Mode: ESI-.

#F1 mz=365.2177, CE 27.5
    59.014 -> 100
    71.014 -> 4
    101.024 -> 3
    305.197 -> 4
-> Composition C17H33O8-; not identified further. (p = 0.99).
Annotated peaks: 71.014 C3H3O2-; 59.014 C2H3O2-

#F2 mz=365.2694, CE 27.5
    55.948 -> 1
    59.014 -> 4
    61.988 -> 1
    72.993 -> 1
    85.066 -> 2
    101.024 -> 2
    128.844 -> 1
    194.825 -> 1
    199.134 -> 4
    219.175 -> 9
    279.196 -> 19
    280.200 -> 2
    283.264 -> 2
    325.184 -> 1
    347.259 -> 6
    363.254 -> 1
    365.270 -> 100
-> C22H37O4-; most likely C22H38O4 as [M-H]-. No structure assigned. (p = 0.95).
Ranked candidates for C22H38O4 [M-H]-: CCCCC(O)c1oc(CCCCCCCCCCC(=O)O)c(C)c1C (in silico), p=0.09; CC(C)=CCCC(C)(O)CCC1CCC(=O)C1CCCCCCC(=O)O, p=0.06; none of these, p=0.85
Annotated peaks: 365.270 C22H37O4- precursor; 347.259 C22H35O3-; 283.264 C18H35O2-; 279.196 C17H27O3-; 219.175 C15H23O-; 199.134 C11H19O3-; 101.024 C4H5O3-; 85.066 C5H9O-; 72.993 C2HO3-; 59.014 C2H3O2-

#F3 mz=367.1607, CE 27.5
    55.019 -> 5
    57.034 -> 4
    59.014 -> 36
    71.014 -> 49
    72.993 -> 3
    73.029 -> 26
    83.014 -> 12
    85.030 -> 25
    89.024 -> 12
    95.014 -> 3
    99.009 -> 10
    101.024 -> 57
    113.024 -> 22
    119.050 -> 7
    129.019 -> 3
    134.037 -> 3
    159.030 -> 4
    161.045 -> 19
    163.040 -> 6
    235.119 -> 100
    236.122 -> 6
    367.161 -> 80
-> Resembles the [M-H]- spectrum of 1-Octen-3-yl primeveroside (C=CC(CCCCC)OC1OC(COC2OCC(O)C(O)C2O)C(O)C(O)C1O, m/z 421.2079); the precursor differs by -C4H6. Likely C15H28O10, observed as [M-H]-.
Annotated peaks: 367.161 C15H27O10- precursor; 235.119 C10H19O6-; 161.045 C6H9O5-; 159.030 C6H7O5-; 129.019 C5H5O4-; 113.024 C5H5O3-; 101.024 C4H5O3-; 99.009 C4H3O3-; 95.014 C5H3O2-; 89.024 C3H5O3-; 85.030 C4H5O2-; 83.014 C4H3O2-; 73.029 C3H5O2-; 72.993 C2HO3-; 71.014 C3H3O2-; 59.014 C2H3O2-; 57.034 C3H5O-

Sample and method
Species named by the depositors: Adiantum capillus-veneris
MS platform: Q Exactive
Dataset: Reference metabolome of Adiantum capillus-veneris, several tissues, redundant spectra removed
